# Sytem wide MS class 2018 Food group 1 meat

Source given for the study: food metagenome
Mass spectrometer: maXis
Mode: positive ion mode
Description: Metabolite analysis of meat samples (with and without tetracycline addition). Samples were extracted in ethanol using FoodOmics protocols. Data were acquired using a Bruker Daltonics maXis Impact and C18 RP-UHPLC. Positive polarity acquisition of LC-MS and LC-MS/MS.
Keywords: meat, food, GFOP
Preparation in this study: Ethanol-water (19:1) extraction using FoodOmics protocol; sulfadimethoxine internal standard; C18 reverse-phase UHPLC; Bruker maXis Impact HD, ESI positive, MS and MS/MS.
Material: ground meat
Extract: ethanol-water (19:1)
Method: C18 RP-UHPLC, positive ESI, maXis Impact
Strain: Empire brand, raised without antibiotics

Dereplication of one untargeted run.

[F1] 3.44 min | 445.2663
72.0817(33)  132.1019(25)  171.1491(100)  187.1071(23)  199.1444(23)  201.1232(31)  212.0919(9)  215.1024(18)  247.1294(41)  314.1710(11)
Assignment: Ion C20H37N4O7+, likely [M+H]+ of C20H36N4O7; structure open.
Peaks:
- m/z 72.0817 C4H10N+
- m/z 132.1019 C6H14NO2+
- m/z 171.1491 C9H19N2O+
- m/z 187.1071 C8H15N2O3+
- m/z 199.1444 C10H19N2O2+
- m/z 201.1232 C9H17N2O3+
- m/z 212.0919 C10H14NO4+
- m/z 215.1024 C9H15N2O4+
- m/z 247.1294 C10H19N2O5+ (loss of C10H18N2O2)
- m/z 314.1710 C14H24N3O5+ (loss of C6H13NO2)
Ranked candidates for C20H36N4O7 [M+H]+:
- 0.16 CC(C)CC(NC(=O)C(CC(=O)O)NC(=O)C(NC(=O)C(N)C(C)C)C(C)C)C(=O)O (in silico)
- 0.05 CCC(C)C(NC(=O)C(CC(=O)O)NC(=O)C(NC(=O)C(N)C(C)C)C(C)C)C(=O)O (in silico)
- 0.79 none of these

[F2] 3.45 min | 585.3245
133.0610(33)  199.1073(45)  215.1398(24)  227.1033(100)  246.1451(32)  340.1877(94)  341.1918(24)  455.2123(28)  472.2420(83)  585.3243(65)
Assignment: Ion C26H45N6O9+, likely [M+H]+ of C26H44N6O9; structure open.
Peaks:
- m/z 133.0610 C4H9N2O3+
- m/z 199.1073 C9H15N2O3+
- m/z 215.1398 C10H19N2O3+
- m/z 246.1451 C10H20N3O4+
- m/z 340.1877 C16H26N3O5+
- m/z 455.2123 C20H31N4O8+ (loss of C6H14N2O)
- m/z 585.3243 precursor
Ranked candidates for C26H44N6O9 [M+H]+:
- 0.11 CCC(C)C(N)C(=O)N1CCCC1C(=O)NC(CCC(=O)O)C(=O)NC(C(=O)NC(CC(N)=O)C(=O)O)C(C)CC (in silico)
- 0.04 CCC(C)C(N)C(=O)N1CCCC1C(=O)NC(CCC(=O)O)C(=O)NC(CC(C)C)C(=O)NC(CC(N)=O)C(=O)O (in silico)
- 0.85 none of these

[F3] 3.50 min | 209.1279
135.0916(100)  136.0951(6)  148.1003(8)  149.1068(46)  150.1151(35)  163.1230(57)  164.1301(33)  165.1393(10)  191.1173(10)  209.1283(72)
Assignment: The ion is best explained as C11H17N2O2+.
Peaks:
- m/z 135.0916 C8H11N2+ (loss of C3H6O2)
- m/z 149.1068 C9H13N2+ (loss of C2H4O2)
- m/z 150.1151 C9H14N2+•
- m/z 163.1230 C10H15N2+ (loss of CH2O2)
- m/z 164.1301 C10H16N2+•
- m/z 165.1393 C10H17N2+ (loss of CO2)
- m/z 191.1173 C11H15N2O+ (loss of H2O)
- m/z 209.1283 precursor

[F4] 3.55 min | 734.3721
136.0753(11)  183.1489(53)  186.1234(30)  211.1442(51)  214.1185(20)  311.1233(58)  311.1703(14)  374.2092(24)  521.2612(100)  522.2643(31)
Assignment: Ion C34H52N7O11+, likely [M+H]+ of C34H51N7O11; structure open.
Peaks:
- m/z 136.0753 C8H10NO+
- m/z 183.1489 C10H19N2O+
- m/z 186.1234 C8H16N3O2+
- m/z 211.1442 C11H19N2O2+
- m/z 214.1185 C9H16N3O3+
- m/z 311.1233 C14H19N2O6+
- m/z 374.2092 C21H24N7+
- m/z 521.2612 C25H37N4O8+

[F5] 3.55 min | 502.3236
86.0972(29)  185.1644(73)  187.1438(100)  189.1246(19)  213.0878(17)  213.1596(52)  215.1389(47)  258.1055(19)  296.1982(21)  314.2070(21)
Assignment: Ion C23H44N5O7+, likely [M+H]+ of C23H43N5O7; structure open.
Peaks:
- m/z 86.0972 C5H12N+
- m/z 185.1644 C10H21N2O+
- m/z 187.1438 C9H19N2O2+
- m/z 213.0878 C9H13N2O4+
- m/z 213.1596 C11H21N2O2+
- m/z 215.1389 C10H19N2O3+
- m/z 258.1055 C5H16N5O7+
- m/z 296.1982 C17H28O4+•
- m/z 314.2070 C15H28N3O4+ (loss of C8H16N2O3)

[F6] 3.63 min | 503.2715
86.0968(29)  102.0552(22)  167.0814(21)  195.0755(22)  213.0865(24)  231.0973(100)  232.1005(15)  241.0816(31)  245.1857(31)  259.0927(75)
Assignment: Ion C22H39N4O9+, likely [M+H]+ of C22H38N4O9; structure open.
Peaks:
- m/z 86.0968 C5H12N+
- m/z 102.0552 C4H8NO2+
- m/z 167.0814 C8H11N2O2+
- m/z 195.0755 C9H11N2O3+
- m/z 213.0865 C9H13N2O4+
- m/z 231.0973 C9H15N2O5+
- m/z 241.0816 C10H13N2O5+
- m/z 245.1857 C12H25N2O3+
- m/z 259.0927 C10H15N2O6+

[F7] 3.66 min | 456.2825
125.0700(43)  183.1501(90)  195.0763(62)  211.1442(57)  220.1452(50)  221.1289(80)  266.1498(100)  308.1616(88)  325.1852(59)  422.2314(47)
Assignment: Ion C21H38N5O6+, likely [M+H]+ of C21H37N5O6; structure open.
Peaks:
- m/z 183.1501 C10H19N2O+
- m/z 195.0763 C9H11N2O3+
- m/z 211.1442 C11H19N2O2+
- m/z 220.1452 C12H18N3O+
- m/z 221.1289 C12H17N2O2+
- m/z 266.1498 C13H20N3O3+ (loss of C8H18N2O3)
Ranked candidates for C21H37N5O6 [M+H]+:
- 0.06 CC(C)CC(NC(=O)C(CC(C)C)NC(=O)C1CCCN1C(=O)C(N)CC(N)=O)C(=O)O (in silico)
- 0.04 CCC(C)C(NC(=O)C(CC(C)C)NC(=O)C1CCCN1C(=O)C(N)CC(N)=O)C(=O)O (in silico)
- 0.03 CCC(C)C(NC(=O)C1CCCN1C(=O)C(N)CC(N)=O)C(=O)NC(CC(C)C)C(=O)O (in silico)
- 0.87 none of these

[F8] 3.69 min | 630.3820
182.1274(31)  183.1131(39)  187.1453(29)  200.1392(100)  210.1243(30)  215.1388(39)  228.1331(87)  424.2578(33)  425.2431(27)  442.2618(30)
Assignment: Ion C28H52N7O9+, likely [M+H]+ of C28H51N7O9; structure open.
Peaks:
- m/z 182.1274 C7H14N6+•
- m/z 183.1131 C9H15N2O2+
- m/z 200.1392 C9H18N3O2+
- m/z 210.1243 C10H16N3O2+
- m/z 215.1388 C10H19N2O3+
- m/z 228.1331 C8H16N6O2+•
- m/z 424.2578 C25H34N3O3+
- m/z 425.2431 C25H33N2O4+
- m/z 442.2618 C15H36N7O8+ (loss of C13H16O)

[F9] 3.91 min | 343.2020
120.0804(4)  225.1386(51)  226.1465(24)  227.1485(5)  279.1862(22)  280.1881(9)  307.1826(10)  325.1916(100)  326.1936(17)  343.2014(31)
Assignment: Ion C20H27N2O3+, likely [M+H]+ of C20H26N2O3; structure open.
Peaks:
- m/z 120.0804 C8H10N+
- m/z 225.1386 C15H17N2+ (loss of C5H10O3)
- m/z 226.1465 C15H18N2+•
- m/z 279.1862 C19H23N2+ (loss of CH2O2 + H2O)
- m/z 325.1916 C20H25N2O2+ (loss of H2O)
- m/z 343.2014 precursor

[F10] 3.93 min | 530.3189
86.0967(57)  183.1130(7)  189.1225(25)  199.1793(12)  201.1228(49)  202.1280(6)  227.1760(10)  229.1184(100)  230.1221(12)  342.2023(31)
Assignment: Ion C24H44N5O8+, likely [M+H]+ of C24H43N5O8; structure open.
Peaks:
- m/z 86.0967 C5H12N+
- m/z 183.1130 C9H15N2O2+
- m/z 189.1225 C8H17N2O3+
- m/z 201.1228 C9H17N2O3+
- m/z 227.1760 C12H23N2O2+
- m/z 229.1184 C10H17N2O4+
- m/z 342.2023 C16H28N3O5+ (loss of C8H16N2O3)

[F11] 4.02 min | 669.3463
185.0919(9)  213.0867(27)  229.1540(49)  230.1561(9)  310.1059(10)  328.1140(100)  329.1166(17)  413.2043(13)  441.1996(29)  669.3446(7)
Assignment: Ion C30H49N6O11+, likely [M+H]+ of C30H48N6O11; structure open.
Peaks:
- m/z 185.0919 C8H13N2O3+
- m/z 213.0867 C9H13N2O4+
- m/z 229.1540 C11H21N2O3+
- m/z 328.1140 C13H18N3O7+
- m/z 669.3446 precursor

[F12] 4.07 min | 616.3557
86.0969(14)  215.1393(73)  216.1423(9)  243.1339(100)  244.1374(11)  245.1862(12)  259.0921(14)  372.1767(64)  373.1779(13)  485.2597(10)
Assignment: Ion C28H50N5O10+, likely [M+H]+ of C28H49N5O10; structure open.
Peaks:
- m/z 86.0969 C5H12N+
- m/z 215.1393 C10H19N2O3+
- m/z 243.1339 C11H19N2O4+
- m/z 245.1862 C12H25N2O3+
- m/z 259.0921 C10H15N2O6+
- m/z 372.1767 C16H26N3O7+
- m/z 485.2597 C22H37N4O8+ (loss of C6H13NO2)

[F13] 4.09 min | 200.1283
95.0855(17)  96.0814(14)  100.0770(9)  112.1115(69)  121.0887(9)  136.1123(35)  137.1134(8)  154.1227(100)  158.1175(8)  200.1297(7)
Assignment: Ion C10H18NO3+, likely [M+H]+ of C10H17NO3; structure open. Likely class: Carboxylic acids and derivatives.
Peaks:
- m/z 95.0855 C7H11+ (loss of C3H7NO3)
- m/z 96.0814 C6H10N+ (loss of C4H8O3)
- m/z 112.1115 C7H14N+ (loss of C3H4O3)
- m/z 136.1123 C9H14N+ (loss of CH2O2 + H2O)
- m/z 154.1227 C9H16NO+ (loss of CH2O2)
- m/z 158.1175 C8H16NO2+ (loss of C2H2O)
- m/z 200.1297 precursor

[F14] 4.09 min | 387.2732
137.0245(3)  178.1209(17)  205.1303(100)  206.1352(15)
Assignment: The ion is C20H36N4NaO2+.
Peaks:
- m/z 178.1209 C9H17NNaO+
- m/z 205.1303 C10H18N2NaO+ (loss of C10H18N2O)

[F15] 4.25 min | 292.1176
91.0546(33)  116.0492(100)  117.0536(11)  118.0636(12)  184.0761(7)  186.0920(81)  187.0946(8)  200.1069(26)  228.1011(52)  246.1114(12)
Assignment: Ion C15H18NO5+, likely [M+H]+ of C15H17NO5; structure open.
Peaks:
- m/z 91.0546 C7H7+
- m/z 116.0492 C8H6N+ (loss of C7H12O5)
- m/z 184.0761 C12H10NO+ (loss of C3H8O4)
- m/z 186.0920 C12H12NO+ (loss of C3H6O4)
- m/z 200.1069 C13H14NO+ (loss of C2H4O4)
- m/z 228.1011 C14H14NO2+ (loss of CH2O2 + H2O)
- m/z 246.1114 C14H16NO3+ (loss of CH2O2)

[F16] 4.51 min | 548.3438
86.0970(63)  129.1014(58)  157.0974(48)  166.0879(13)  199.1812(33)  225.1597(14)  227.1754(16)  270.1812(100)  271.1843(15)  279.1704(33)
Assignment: Ion C28H46N5O6+, likely [M+H]+ of C28H45N5O6; structure open.
Peaks:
- m/z 86.0970 C5H12N+
- m/z 129.1014 C6H13N2O+
- m/z 157.0974 C7H13N2O2+
- m/z 199.1812 C11H23N2O+
- m/z 225.1597 C12H21N2O2+
- m/z 227.1754 C12H23N2O2+
- m/z 270.1812 C13H24N3O3+
- m/z 279.1704 C15H23N2O3+

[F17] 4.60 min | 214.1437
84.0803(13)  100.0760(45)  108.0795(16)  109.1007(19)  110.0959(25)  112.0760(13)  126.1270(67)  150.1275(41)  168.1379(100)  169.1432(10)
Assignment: Ion C11H20NO3+, likely [M+H]+ of C11H19NO3; structure open.
Peaks:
- m/z 84.0803 C5H10N+ (loss of C6H10O3)
- m/z 100.0760 C5H10NO+ (loss of C6H10O2)
- m/z 109.1007 C8H13+ (loss of C3H7NO3)
- m/z 110.0959 C7H12N+ (loss of C4H8O3)
- m/z 112.0760 C6H10NO+ (loss of C5H10O2)
- m/z 126.1270 C8H16N+ (loss of C3H4O3)
- m/z 150.1275 C10H16N+ (loss of CH2O2 + H2O)
- m/z 168.1379 C10H18NO+ (loss of CH2O2)
Ranked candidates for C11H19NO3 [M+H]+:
- 0.15 4-methyl-2-[[(Z)-4-oxopent-2-en-2-yl]amino]pentanoic acid, CC(=O)C=C(C)NC(CC(C)C)C(=O)O
- 0.09 CCC(C)C(NC(C)=CC(C)=O)C(=O)O (in silico)
- 0.76 none of these

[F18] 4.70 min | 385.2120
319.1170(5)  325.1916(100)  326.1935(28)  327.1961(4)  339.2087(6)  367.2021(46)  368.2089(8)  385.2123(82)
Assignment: The ion is C22H29N2O4+.
Peaks:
- m/z 325.1916 C20H25N2O2+ (loss of C2H4O2)
- m/z 367.2021 C22H27N2O3+ (loss of H2O)
- m/z 385.2123 precursor

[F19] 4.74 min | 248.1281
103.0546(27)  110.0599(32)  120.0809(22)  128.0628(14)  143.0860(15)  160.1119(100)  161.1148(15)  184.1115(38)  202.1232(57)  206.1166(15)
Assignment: Ion C14H18NO3+, likely [M+H]+ of C14H17NO3; structure open. Likely class: Carboxylic acids and derivatives.
Peaks:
- m/z 103.0546 C8H7+ (loss of C6H11NO3)
- m/z 110.0599 C6H8NO+ (loss of C8H10O2)
- m/z 120.0809 C8H10N+ (loss of C6H8O3)
- m/z 128.0628 C10H8+•
- m/z 143.0860 C11H11+ (loss of C3H7NO3)
- m/z 160.1119 C11H14N+ (loss of C3H4O3)
- m/z 184.1115 C13H14N+ (loss of CH2O2 + H2O)
- m/z 202.1232 C13H16NO+ (loss of CH2O2)
- m/z 206.1166 C12H16NO2+ (loss of C2H2O)
Ranked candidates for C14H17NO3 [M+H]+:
- 0.44 2-(4-oxopent-2-en-2-ylamino)-3-phenylpropanoic acid, CC(=O)C=C(C)NC(Cc1ccccc1)C(=O)O
- 0.56 none of these

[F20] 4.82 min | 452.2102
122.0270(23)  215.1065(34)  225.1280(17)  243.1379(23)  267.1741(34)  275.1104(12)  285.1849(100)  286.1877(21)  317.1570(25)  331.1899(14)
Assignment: Ion C23H34NO6S+, likely [M+H]+ of C23H33NO6S; structure open. Likely class: Prenol lipids.
Peaks:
- m/z 122.0270 C3H8NO2S+
- m/z 215.1065 C14H15O2+
- m/z 225.1280 C16H17O+
- m/z 243.1379 C16H19O2+
- m/z 267.1741 C19H23O+ (loss of C4H11NO5S)
- m/z 275.1104 C16H19O2S+ (loss of C7H15NO4)
- m/z 285.1849 C19H25O2+ (loss of C4H9NO4S)
- m/z 317.1570 C19H25O2S+ (loss of C4H9NO4)
- m/z 331.1899 C20H27O4+ (loss of C3H7NO2S)

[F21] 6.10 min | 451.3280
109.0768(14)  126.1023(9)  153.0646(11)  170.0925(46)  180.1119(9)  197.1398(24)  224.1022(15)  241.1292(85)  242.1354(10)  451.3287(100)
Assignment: Ion C24H43N4O4+, likely [M+H]+ of C24H42N4O4; structure open. Likely class: Carboxylic acids and derivatives.
Peaks:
- m/z 109.0768 C6H9N2+
- m/z 126.1023 C6H12N3+
- m/z 170.0925 C7H12N3O2+
- m/z 197.1398 C9H17N4O+
- m/z 224.1022 C10H14N3O3+
- m/z 241.1292 C10H17N4O3+
- m/z 451.3287 precursor
Ranked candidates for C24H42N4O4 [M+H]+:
- 0.22 CCCCCCCCCCCCCC(=O)NCCC(=O)NC(Cc1cncn1C)C(=O)O (in silico)
- 0.78 none of these

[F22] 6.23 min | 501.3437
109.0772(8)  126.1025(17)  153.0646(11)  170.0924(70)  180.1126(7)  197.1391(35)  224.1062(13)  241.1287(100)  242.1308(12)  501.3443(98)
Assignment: Ion C28H45N4O4+, likely [M+H]+ of C28H44N4O4; structure open. Likely class: Carboxylic acids and derivatives.
Peaks:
- m/z 126.1025 C6H12N3+
- m/z 170.0924 C7H12N3O2+
- m/z 180.1126 C9H14N3O+
- m/z 197.1391 C9H17N4O+
- m/z 224.1062 C15H14NO+
- m/z 241.1287 C10H17N4O3+
- m/z 501.3443 precursor
Ranked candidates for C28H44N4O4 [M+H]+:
- 0.23 CCC=CCC=CCC=CCCCCCCCC(=O)NCCC(=O)NC(Cc1cncn1C)C(=O)O (in silico)
- 0.77 none of these

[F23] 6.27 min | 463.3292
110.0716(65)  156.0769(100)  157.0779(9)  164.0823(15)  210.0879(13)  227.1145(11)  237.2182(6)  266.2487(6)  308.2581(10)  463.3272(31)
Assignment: Ion C25H43N4O4+, likely [M+H]+ of C25H42N4O4; structure open.
Peaks:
- m/z 110.0716 C5H8N3+
- m/z 156.0769 C6H10N3O2+
- m/z 164.0823 C8H10N3O+
- m/z 210.0879 C9H12N3O3+
- m/z 227.1145 C9H15N4O3+
- m/z 266.2487 C17H32NO+ (loss of C8H11N3O3)
- m/z 308.2581 C19H34NO2+ (loss of C6H9N3O2)
- m/z 463.3272 precursor

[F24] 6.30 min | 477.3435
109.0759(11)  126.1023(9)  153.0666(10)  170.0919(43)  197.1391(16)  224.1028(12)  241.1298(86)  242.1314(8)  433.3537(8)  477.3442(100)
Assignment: Ion C26H45N4O4+, likely [M+H]+ of C26H44N4O4; structure open.
Peaks:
- m/z 109.0759 C6H9N2+
- m/z 126.1023 C6H12N3+
- m/z 153.0666 C7H9N2O2+
- m/z 170.0919 C7H12N3O2+
- m/z 197.1391 C9H17N4O+
- m/z 224.1028 C10H14N3O3+
- m/z 241.1298 C10H17N4O3+
- m/z 433.3537 C25H45N4O2+ (loss of CO2)
- m/z 477.3442 precursor
Ranked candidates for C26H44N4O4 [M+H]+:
- 0.22 CCCCCCC=CCCCCCCCC(=O)NCCC(=O)NC(Cc1cncn1C)C(=O)O (in silico)
- 0.78 none of these

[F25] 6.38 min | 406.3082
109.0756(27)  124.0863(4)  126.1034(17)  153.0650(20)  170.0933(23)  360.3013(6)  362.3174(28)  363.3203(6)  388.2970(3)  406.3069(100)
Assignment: Ion C23H40N3O3+, likely [M+H]+ of C23H39N3O3; structure open.
Peaks:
- m/z 109.0756 C6H9N2+
- m/z 124.0863 C6H10N3+
- m/z 126.1034 C6H12N3+
- m/z 153.0650 C7H9N2O2+
- m/z 170.0933 C7H12N3O2+
- m/z 360.3013 C22H38N3O+ (loss of CH2O2)
- m/z 362.3174 C22H40N3O+ (loss of CO2)
- m/z 388.2970 C23H38N3O2+ (loss of H2O)
- m/z 406.3069 precursor

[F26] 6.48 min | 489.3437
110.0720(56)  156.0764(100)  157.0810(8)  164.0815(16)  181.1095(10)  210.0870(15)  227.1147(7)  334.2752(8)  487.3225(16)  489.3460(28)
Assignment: Ion C27H45N4O4+, likely [M+H]+ of C27H44N4O4; structure open.
Peaks:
- m/z 110.0720 C5H8N3+
- m/z 156.0764 C6H10N3O2+
- m/z 164.0815 C8H10N3O+
- m/z 181.1095 C10H15NO2+•
- m/z 210.0870 C9H12N3O3+
- m/z 227.1147 C9H15N4O3+
- m/z 334.2752 C21H36NO2+ (loss of C6H9N3O2)
- m/z 489.3460 precursor

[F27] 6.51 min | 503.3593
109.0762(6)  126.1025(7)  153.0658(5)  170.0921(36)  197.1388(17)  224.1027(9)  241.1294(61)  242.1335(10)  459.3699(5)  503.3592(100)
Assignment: Ion C28H47N4O4+, likely [M+H]+ of C28H46N4O4; structure open.
Peaks:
- m/z 109.0762 C6H9N2+
- m/z 126.1025 C6H12N3+
- m/z 153.0658 C7H9N2O2+
- m/z 170.0921 C7H12N3O2+
- m/z 197.1388 C9H17N4O+
- m/z 224.1027 C10H14N3O3+
- m/z 241.1294 C10H17N4O3+
- m/z 459.3699 C27H47N4O2+ (loss of CO2)
- m/z 503.3592 precursor
Ranked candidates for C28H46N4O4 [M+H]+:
- 0.22 CCCCCC=CCC=CCCCCCCCC(=O)NCCC(=O)NC(Cc1cncn1C)C(=O)O (in silico)
- 0.78 none of these

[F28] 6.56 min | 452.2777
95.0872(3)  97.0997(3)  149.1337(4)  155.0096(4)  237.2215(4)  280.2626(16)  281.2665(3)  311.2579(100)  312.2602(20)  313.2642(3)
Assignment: [M+H]+ of LPE 16:1, C21H42NO7P (rule-based lipid annotation).
Peaks:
- m/z 155.0096 C3H8O5P+
- m/z 237.2215 C16H29O+
- m/z 280.2626 C18H34NO+ (loss of C3H9O6P)
- m/z 311.2579 C19H35O3+ (loss of C2H8NO4P)

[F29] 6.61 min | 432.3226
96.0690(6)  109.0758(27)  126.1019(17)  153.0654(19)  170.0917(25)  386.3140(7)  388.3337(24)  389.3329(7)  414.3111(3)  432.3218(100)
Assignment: Ion C25H42N3O3+, likely [M+H]+ of C25H41N3O3; structure open.
Peaks:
- m/z 109.0758 C6H9N2+
- m/z 126.1019 C6H12N3+
- m/z 153.0654 C7H9N2O2+
- m/z 170.0917 C7H12N3O2+
- m/z 388.3337 C24H42N3O+ (loss of CO2)
- m/z 414.3111 C25H40N3O2+ (loss of H2O)
- m/z 432.3218 precursor

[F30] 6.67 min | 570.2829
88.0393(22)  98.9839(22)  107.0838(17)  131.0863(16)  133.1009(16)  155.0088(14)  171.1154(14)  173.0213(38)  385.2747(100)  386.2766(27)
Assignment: C28H44NO9P, [M+H]+: LPS 22:6 or an isomer (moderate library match). The chain is known only by its carbons and double bonds.
Peaks:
- m/z 98.9839 H4O4P+
- m/z 131.0863 C10H11+
- m/z 133.1009 C10H13+
- m/z 173.0213 C3H10O6P+
- m/z 385.2747 C25H37O3+ (loss of C3H8NO6P)
